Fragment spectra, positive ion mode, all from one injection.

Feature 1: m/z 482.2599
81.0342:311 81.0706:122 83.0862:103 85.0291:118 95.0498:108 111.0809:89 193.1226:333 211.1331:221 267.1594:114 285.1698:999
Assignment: C21H40NO11+; most likely C21H36O11 as [M+NH4]+. No structure assigned. Confidence 0.96. CE 27.5.
Fragment ions: 81.0342: C5H5O+; 81.0706: C6H9+; 83.0862: C6H11+; 85.0291: C4H5O2+; 95.0498: C6H7O+; 111.0809: C7H11O+; 193.1226: C12H17O2+; 211.1331: C12H19O3+; 285.1698: C15H25O5+

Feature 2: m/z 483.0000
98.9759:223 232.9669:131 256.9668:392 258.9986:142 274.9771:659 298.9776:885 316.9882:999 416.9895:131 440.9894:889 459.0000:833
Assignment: No confident match or formula. CE 27.5.

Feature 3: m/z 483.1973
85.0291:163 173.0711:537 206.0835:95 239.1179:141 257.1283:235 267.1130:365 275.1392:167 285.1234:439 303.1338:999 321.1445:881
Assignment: C22H31N2O10+; most likely C22H30N2O10 as [M+H]+. No structure assigned. Confidence 0.95. CE 27.5.
Fragment ions: 85.0291: C4H5O2+; 173.0711: C10H9N2O+; 239.1179: C15H15N2O+; 257.1283: C15H17N2O2+; 275.1392: C15H19N2O3+; 285.1234: C16H17N2O3+; 303.1338: C16H19N2O4+; 321.1445: C16H21N2O5+

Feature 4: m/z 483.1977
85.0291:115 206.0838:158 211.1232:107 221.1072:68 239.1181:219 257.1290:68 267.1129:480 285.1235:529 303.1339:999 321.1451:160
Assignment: C22H31N2O10+; most likely C22H30N2O10 as [M+H]+. No structure assigned. Confidence 0.93. CE 27.5.
Fragment ions: 85.0291: C4H5O2+; 206.0838: C14H10N2+•; 211.1232: C14H15N2+; 221.1072: C15H13N2+; 239.1181: C15H15N2O+; 257.1290: C15H17N2O2+; 285.1235: C16H17N2O3+; 303.1339: C16H19N2O4+; 321.1451: C16H21N2O5+

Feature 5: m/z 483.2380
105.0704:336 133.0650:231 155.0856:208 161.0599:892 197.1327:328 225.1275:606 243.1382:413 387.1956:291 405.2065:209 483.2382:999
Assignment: The ion is C28H35O7+. Confidence 0.99. CE 27.5.
Fragment ions: 105.0704: C8H9+; 133.0650: C9H9O+; 155.0856: C12H11+; 161.0599: C10H9O2+; 197.1327: C15H17+; 225.1275: C16H17O+; 243.1382: C16H19O2+; 387.1956: C26H27O3+ (loss of C2H8O4); 405.2065: C26H29O4+ (loss of C2H6O3); 483.2382: C28H35O7+ precursor

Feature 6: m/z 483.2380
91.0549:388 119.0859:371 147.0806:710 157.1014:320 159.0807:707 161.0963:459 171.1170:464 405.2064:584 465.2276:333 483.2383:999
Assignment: Formula only (level 4): ion C28H35O7+; adduct uncertain. CE 27.5.
Fragment ions: 91.0549: C7H7+; 119.0859: C9H11+; 147.0806: C10H11O+; 157.1014: C12H13+; 159.0807: C11H11O+; 161.0963: C11H13O+; 171.1170: C13H15+; 405.2064: C26H29O4+ (loss of C2H6O3); 465.2276: C28H33O6+ (loss of H2O); 483.2383: C28H35O7+ precursor

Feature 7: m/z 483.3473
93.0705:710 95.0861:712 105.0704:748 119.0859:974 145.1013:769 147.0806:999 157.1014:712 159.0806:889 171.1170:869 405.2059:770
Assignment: The ion is C31H47O4+. Confidence 0.99. CE 27.5.
Fragment ions: 93.0705: C7H9+; 95.0861: C7H11+; 105.0704: C8H9+; 119.0859: C9H11+; 145.1013: C11H13+; 147.0806: C10H11O+; 157.1014: C12H13+; 159.0806: C11H11O+; 171.1170: C13H15+

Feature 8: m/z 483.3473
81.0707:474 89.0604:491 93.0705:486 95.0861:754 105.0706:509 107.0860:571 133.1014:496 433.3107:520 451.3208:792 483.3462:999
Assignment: The ion is C31H47O4+. Confidence 1.00. CE 27.5.
Fragment ions: 81.0707: C6H9+; 93.0705: C7H9+; 95.0861: C7H11+; 105.0706: C8H9+; 107.0860: C8H11+; 133.1014: C10H13+; 433.3107: C30H41O2+ (loss of CH6O2); 451.3208: C30H43O3+ (loss of CH4O); 483.3462: C31H47O4+ precursor

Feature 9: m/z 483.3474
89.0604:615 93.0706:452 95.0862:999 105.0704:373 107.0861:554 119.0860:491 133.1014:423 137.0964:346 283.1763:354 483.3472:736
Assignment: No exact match. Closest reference: Dehydroeburicoic acid, C=C(CCC(C(=O)O)C1CCC2(C)C3=CCC4C(C)(CCC(O)C4(C)C)C3=CCC12C)C(C)C ([M+H]+ 469.3676), shifted by +13.9793 (+O -H2). Ion C31H47O4+, neutral C31H46O4. The formula is firmer than the structure. CE 27.5.
Fragment ions: 93.0706: C7H9+; 95.0862: C7H11+; 105.0704: C8H9+; 107.0861: C8H11+; 119.0860: C9H11+; 133.1014: C10H13+; 137.0964: C9H13O+; 483.3472: C31H47O4+ precursor

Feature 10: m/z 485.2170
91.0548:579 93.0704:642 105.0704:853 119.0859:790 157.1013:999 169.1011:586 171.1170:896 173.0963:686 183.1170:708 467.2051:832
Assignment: No annotation. CE 27.5.

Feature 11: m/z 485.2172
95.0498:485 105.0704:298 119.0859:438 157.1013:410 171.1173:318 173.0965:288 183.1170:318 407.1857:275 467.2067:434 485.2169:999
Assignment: The ion is C27H33O8+. Confidence 1.00. CE 27.5.
Fragment ions: 95.0498: C6H7O+; 105.0704: C8H9+; 119.0859: C9H11+; 157.1013: C12H13+; 171.1173: C13H15+; 173.0965: C12H13O+; 183.1170: C14H15+; 407.1857: C25H27O5+ (loss of C2H6O3); 467.2067: C27H31O7+ (loss of H2O); 485.2169: C27H33O8+ precursor

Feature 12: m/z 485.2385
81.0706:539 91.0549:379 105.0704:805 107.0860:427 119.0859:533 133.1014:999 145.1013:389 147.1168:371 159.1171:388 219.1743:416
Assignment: The ion is C24H37O10+. Confidence 0.98. CE 27.5.
Fragment ions: 81.0706: C6H9+; 91.0549: C7H7+; 105.0704: C8H9+; 107.0860: C8H11+; 119.0859: C9H11+; 133.1014: C10H13+; 145.1013: C11H13+; 147.1168: C11H15+; 159.1171: C12H15+; 219.1743: C15H23O+

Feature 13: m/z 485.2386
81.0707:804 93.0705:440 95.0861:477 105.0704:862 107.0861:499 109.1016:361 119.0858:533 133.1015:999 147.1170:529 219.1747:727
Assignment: The ion is C24H37O10+. Confidence 0.98. CE 27.5.
Fragment ions: 81.0707: C6H9+; 93.0705: C7H9+; 95.0861: C7H11+; 105.0704: C8H9+; 107.0861: C8H11+; 109.1016: C8H13+; 119.0858: C9H11+; 133.1015: C10H13+; 147.1170: C11H15+; 219.1747: C15H23O+

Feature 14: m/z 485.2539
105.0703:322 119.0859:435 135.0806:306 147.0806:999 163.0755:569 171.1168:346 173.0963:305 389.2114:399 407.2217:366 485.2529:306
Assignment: The ion is C28H37O7+. Confidence 1.00. CE 27.5.
Fragment ions: 105.0703: C8H9+; 119.0859: C9H11+; 135.0806: C9H11O+; 147.0806: C10H11O+; 163.0755: C10H11O2+; 171.1168: C13H15+; 173.0963: C12H13O+; 389.2114: C26H29O3+ (loss of C2H8O4); 407.2217: C26H31O4+ (loss of C2H6O3); 485.2529: C28H37O7+ precursor

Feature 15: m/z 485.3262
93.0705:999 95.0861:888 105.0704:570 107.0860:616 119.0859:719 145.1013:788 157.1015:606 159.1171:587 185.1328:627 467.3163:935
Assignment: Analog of 3-O-Acetyl-16alpha-hydroxytrametenolic acid (CC(=O)OC1CCC2(C)C3=C(CCC2C1(C)C)C1(C)CC(O)C(C(CCC=C(C)C)C(=O)O)C1(C)CC3); mass difference -30.0470, -C2H6. Formula C30H44O5, [M+H]+. Treat the relationship as a lead only. CE 27.5.
Fragment ions: 93.0705: C7H9+; 95.0861: C7H11+; 105.0704: C8H9+; 107.0860: C8H11+; 119.0859: C9H11+; 145.1013: C11H13+; 157.1015: C12H13+; 159.1171: C12H15+; 185.1328: C14H17+

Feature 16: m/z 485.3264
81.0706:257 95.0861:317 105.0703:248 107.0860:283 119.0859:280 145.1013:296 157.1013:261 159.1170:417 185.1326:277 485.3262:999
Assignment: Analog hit: 3-O-Acetyl-16alpha-hydroxytrametenolic acid | CC(=O)OC1CCC2(C)C3=C(CCC2C1(C)C)C1(C)CC(O)C(C(CCC=C(C)C)C(=O)O)C1(C)CC3 | [M+H]+ | delta -30.0470 | -C2H6. That gives C30H44O5 ([M+H]+). The scaffold is a hypothesis. CE 27.5.
Fragment ions: 81.0706: C6H9+; 95.0861: C7H11+; 105.0703: C8H9+; 107.0860: C8H11+; 119.0859: C9H11+; 145.1013: C11H13+; 157.1013: C12H13+; 159.1170: C12H15+; 185.1326: C14H17+; 485.3262: C30H45O5+ precursor

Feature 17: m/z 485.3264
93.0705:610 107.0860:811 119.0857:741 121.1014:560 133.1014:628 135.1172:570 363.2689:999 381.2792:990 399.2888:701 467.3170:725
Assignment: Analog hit: Asiatic Acid | CC1CCC2(C(=O)O)CCC3(C)C(=CCC4C5(C)CC(O)C(O)C(C)(CO)C5CCC43C)C2C1C | [M+H-H2O]+ | delta +13.9793 | +O -H2. That gives C30H45O5+. The formula is firmer than the structure. CE 27.5.
Fragment ions: 93.0705: C7H9+; 107.0860: C8H11+; 119.0857: C9H11+; 121.1014: C9H13+; 133.1014: C10H13+; 135.1172: C10H15+; 467.3170: C30H43O4+ (loss of H2O)

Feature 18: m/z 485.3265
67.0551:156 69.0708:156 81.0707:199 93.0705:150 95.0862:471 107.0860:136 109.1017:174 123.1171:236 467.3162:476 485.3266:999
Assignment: The ion is C30H45O5+. Confidence 1.00. CE 27.5.
Fragment ions: 67.0551: C5H7+; 69.0708: C5H9+; 81.0707: C6H9+; 93.0705: C7H9+; 95.0862: C7H11+; 107.0860: C8H11+; 109.1017: C8H13+; 123.1171: C9H15+; 467.3162: C30H43O4+ (loss of H2O); 485.3266: C30H45O5+ precursor

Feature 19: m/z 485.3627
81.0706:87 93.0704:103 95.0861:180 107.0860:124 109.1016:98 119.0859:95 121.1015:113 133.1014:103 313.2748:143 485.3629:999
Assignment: The ion is C31H49O4+. Class: Prenol lipids. Confidence 1.00. CE 27.5.
Fragment ions: 81.0706: C6H9+; 93.0704: C7H9+; 95.0861: C7H11+; 107.0860: C8H11+; 109.1016: C8H13+; 119.0859: C9H11+; 121.1015: C9H13+; 133.1014: C10H13+; 313.2748: C19H37O3+; 485.3629: C31H49O4+ precursor

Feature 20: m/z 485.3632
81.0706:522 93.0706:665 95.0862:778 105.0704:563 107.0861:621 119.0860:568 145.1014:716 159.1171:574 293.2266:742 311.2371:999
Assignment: The ion is C31H49O4+. Confidence 1.00. CE 27.5.
Fragment ions: 81.0706: C6H9+; 93.0706: C7H9+; 95.0862: C7H11+; 105.0704: C8H9+; 107.0861: C8H11+; 119.0860: C9H11+; 145.1014: C11H13+; 159.1171: C12H15+; 293.2266: C22H29+; 311.2371: C22H31O+

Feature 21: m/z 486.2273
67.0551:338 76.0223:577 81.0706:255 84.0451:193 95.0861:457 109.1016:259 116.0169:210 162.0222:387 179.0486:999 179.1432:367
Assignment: C22H36N3O7S+; most likely C22H35N3O7S as [M+H]+. No structure assigned. Class: Carboxylic acids and derivatives. Confidence 0.90. CE 27.5.
Fragment ions: 67.0551: C5H7+; 76.0223: C2H6NS+; 81.0706: C6H9+; 84.0451: C4H6NO+; 95.0861: C7H11+; 109.1016: C8H13+; 116.0169: C4H6NOS+; 162.0222: C5H8NO3S+; 179.1432: C12H19O+
Chance of each structure for C22H35N3O7S [M+H]+: CCCCCCCC=CC=CC(=O)NC(CCC(=O)NC(CS)C(=O)NCC(=O)O)C(=O)O (in silico) 11%; CCCCCC=CC=CC(CC=O)SCC(NC(=O)CCC(N)C(=O)O)C(=O)NCC(=O)O (in silico) 3%; other 86%

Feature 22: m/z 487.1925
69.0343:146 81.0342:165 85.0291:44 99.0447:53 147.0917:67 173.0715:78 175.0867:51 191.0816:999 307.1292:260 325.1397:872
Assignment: The ion is C21H31N2O11+. Confidence 0.94. CE 27.5.
Fragment ions: 69.0343: C4H5O+; 81.0342: C5H5O+; 85.0291: C4H5O2+; 99.0447: C5H7O2+; 147.0917: C9H11N2+; 173.0715: C10H9N2O+; 175.0867: C10H11N2O+; 191.0816: C10H11N2O2+; 307.1292: C15H19N2O5+; 325.1397: C15H21N2O6+

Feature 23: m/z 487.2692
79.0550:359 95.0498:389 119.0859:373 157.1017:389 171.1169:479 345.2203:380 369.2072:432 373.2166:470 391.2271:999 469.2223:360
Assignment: The ion is C28H39O7+. Confidence 1.00. CE 27.5.
Fragment ions: 79.0550: C6H7+; 95.0498: C6H7O+; 119.0859: C9H11+; 157.1017: C12H13+; 171.1169: C13H15+; 369.2072: C23H29O4+; 373.2166: C26H29O2+; 391.2271: C26H31O3+ (loss of C2H8O4)

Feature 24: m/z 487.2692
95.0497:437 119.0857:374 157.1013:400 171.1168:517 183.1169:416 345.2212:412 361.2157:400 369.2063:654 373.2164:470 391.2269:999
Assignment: The ion is C28H39O7+. Confidence 1.00. CE 27.5.
Fragment ions: 95.0497: C6H7O+; 119.0857: C9H11+; 157.1013: C12H13+; 171.1168: C13H15+; 183.1169: C14H15+; 345.2212: C25H29O+; 369.2063: C23H29O4+; 373.2164: C26H29O2+; 391.2269: C26H31O3+ (loss of C2H8O4)

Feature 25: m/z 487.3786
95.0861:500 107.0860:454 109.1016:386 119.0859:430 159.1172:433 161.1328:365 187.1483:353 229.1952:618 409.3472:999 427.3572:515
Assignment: The ion is C31H51O4+. Confidence 0.96. CE 27.5.
Fragment ions: 95.0861: C7H11+; 107.0860: C8H11+; 109.1016: C8H13+; 119.0859: C9H11+; 159.1172: C12H15+; 161.1328: C12H17+; 187.1483: C14H19+; 229.1952: C17H25+; 409.3472: C29H45O+ (loss of C2H6O3); 427.3572: C29H47O2+ (loss of C2H4O2)

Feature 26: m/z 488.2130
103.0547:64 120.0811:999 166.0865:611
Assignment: Formula only (level 4): ion C22H34NO11+; adduct uncertain. CE 27.5.
Fragment ions: 103.0547: C8H7+; 166.0865: C9H12NO2+

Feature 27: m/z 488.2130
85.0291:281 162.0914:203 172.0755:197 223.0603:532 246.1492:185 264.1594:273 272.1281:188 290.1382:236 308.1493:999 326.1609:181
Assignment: C22H34NO11+; most likely C22H33NO11 as [M+H]+. No structure assigned. Confidence 0.93. CE 27.5.
Fragment ions: 85.0291: C4H5O2+; 162.0914: C10H12NO+; 172.0755: C11H10NO+; 223.0603: C11H11O5+; 246.1492: C15H20NO2+; 264.1594: C15H22NO3+; 308.1493: C16H22NO5+; 326.1609: C16H24NO6+

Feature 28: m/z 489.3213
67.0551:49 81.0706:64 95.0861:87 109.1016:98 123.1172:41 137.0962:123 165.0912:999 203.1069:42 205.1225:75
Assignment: The ion is C29H45O6+. Class: Prenol lipids. Confidence 0.99. CE 27.5.
Fragment ions: 67.0551: C5H7+; 81.0706: C6H9+; 95.0861: C7H11+; 109.1016: C8H13+; 123.1172: C9H15+; 137.0962: C9H13O+; 165.0912: C10H13O2+; 203.1069: C13H15O2+; 205.1225: C13H17O2+

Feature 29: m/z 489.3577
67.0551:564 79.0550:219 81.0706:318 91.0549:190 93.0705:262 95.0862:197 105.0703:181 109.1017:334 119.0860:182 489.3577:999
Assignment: The ion is C30H49O5+. Confidence 1.00. CE 27.5.
Fragment ions: 67.0551: C5H7+; 79.0550: C6H7+; 81.0706: C6H9+; 91.0549: C7H7+; 93.0705: C7H9+; 95.0862: C7H11+; 105.0703: C8H9+; 109.1017: C8H13+; 119.0860: C9H11+; 489.3577: C30H49O5+ precursor

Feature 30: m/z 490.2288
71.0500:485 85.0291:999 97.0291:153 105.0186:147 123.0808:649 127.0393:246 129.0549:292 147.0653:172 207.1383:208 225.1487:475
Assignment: C22H36NO11+; most likely C22H32O11 as [M+NH4]+. No structure assigned. Confidence 0.92. CE 27.5.
Fragment ions: 71.0500: C4H7O+; 85.0291: C4H5O2+; 97.0291: C5H5O2+; 105.0186: C3H5O4+; 123.0808: C8H11O+; 127.0393: C6H7O3+; 129.0549: C6H9O3+; 147.0653: C6H11O4+; 207.1383: C13H19O2+; 225.1487: C13H21O3+

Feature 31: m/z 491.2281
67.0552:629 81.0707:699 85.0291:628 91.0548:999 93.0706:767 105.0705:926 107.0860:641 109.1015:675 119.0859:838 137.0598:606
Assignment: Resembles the [M+H]+ spectrum of Atranone B (COC1=C(C(C)C)C2CC=C(C)C3OC(C)(O)C4C(=O)OC(=C(C)CCC2(C)OC1=O)C34, m/z 447.2377); the precursor differs by +CO2. Likely C26H34O9, observed as [M+H]+. The scaffold is a hypothesis. CE 27.5.
Fragment ions: 67.0552: C5H7+; 81.0707: C6H9+; 91.0548: C7H7+; 93.0706: C7H9+; 105.0705: C8H9+; 107.0860: C8H11+; 109.1015: C8H13+; 119.0859: C9H11+; 137.0598: C8H9O2+

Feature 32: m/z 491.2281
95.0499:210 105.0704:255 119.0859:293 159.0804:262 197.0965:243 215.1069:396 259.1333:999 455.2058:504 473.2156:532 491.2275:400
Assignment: The ion is C26H35O9+. Confidence 0.94. CE 27.5.
Fragment ions: 95.0499: C6H7O+; 105.0704: C8H9+; 119.0859: C9H11+; 159.0804: C11H11O+; 197.0965: C14H13O+; 215.1069: C14H15O2+; 259.1333: C16H19O3+; 491.2275: C26H35O9+ precursor

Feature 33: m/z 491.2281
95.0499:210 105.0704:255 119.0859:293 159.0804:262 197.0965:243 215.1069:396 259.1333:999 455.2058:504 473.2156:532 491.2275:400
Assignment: The ion is C26H35O9+. Confidence 0.94. CE 27.5.
Fragment ions: 95.0499: C6H7O+; 105.0704: C8H9+; 119.0859: C9H11+; 159.0804: C11H11O+; 197.0965: C14H13O+; 215.1069: C14H15O2+; 259.1333: C16H19O3+; 491.2275: C26H35O9+ precursor

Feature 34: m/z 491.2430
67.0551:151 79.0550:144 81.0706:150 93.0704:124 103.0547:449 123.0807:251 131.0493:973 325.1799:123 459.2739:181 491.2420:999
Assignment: The ion is C30H35O6+. Confidence 0.99. CE 27.5.
Fragment ions: 67.0551: C5H7+; 79.0550: C6H7+; 81.0706: C6H9+; 93.0704: C7H9+; 103.0547: C8H7+; 123.0807: C8H11O+; 131.0493: C9H7O+; 325.1799: C21H25O3+; 491.2420: C30H35O6+ precursor

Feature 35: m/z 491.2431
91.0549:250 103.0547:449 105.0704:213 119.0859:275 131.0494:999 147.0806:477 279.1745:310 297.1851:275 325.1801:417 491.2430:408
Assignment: The ion is C30H35O6+. Confidence 0.99. CE 27.5.
Fragment ions: 91.0549: C7H7+; 103.0547: C8H7+; 105.0704: C8H9+; 119.0859: C9H11+; 131.0494: C9H7O+; 147.0806: C10H11O+; 279.1745: C20H23O+; 297.1851: C20H25O2+; 325.1801: C21H25O3+; 491.2430: C30H35O6+ precursor

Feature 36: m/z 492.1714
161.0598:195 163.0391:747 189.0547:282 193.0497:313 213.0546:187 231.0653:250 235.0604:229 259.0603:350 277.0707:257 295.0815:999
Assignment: C20H30NO13+; most likely C20H26O13 as [M+NH4]+. No structure assigned. Confidence 0.99. CE 27.5.
Fragment ions: 161.0598: C10H9O2+; 163.0391: C9H7O3+; 189.0547: C11H9O3+; 193.0497: C10H9O4+; 213.0546: C13H9O3+; 231.0653: C13H11O4+; 235.0604: C12H11O5+; 259.0603: C14H11O5+; 295.0815: C14H15O7+

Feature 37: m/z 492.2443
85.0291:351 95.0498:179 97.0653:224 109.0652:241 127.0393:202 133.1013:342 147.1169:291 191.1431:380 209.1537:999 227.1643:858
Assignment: C22H38NO11+; most likely C22H34O11 as [M+NH4]+. No structure assigned. Confidence 0.98. CE 27.5.
Fragment ions: 85.0291: C4H5O2+; 95.0498: C6H7O+; 97.0653: C6H9O+; 109.0652: C7H9O+; 127.0393: C6H7O3+; 133.1013: C10H13+; 147.1169: C11H15+; 191.1431: C13H19O+; 209.1537: C13H21O2+; 227.1643: C13H23O3+

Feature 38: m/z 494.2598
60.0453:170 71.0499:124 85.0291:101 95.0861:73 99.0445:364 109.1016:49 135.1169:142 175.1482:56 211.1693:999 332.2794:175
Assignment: C22H40NO11+; most likely C22H36O11 as [M+NH4]+. No structure assigned. Confidence 0.97. CE 27.5.
Fragment ions: 71.0499: C4H7O+; 85.0291: C4H5O2+; 95.0861: C7H11+; 99.0445: C5H7O2+; 109.1016: C8H13+; 135.1169: C10H15+; 175.1482: C13H19+; 211.1693: C13H23O2+; 332.2794: C18H38NO4+

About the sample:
Species named by the depositors: Melia azedarach
Mass spectrometer: Q Exactive
Study: Reference metabolome of Melia azedarach, several tissues, redundant spectra removed
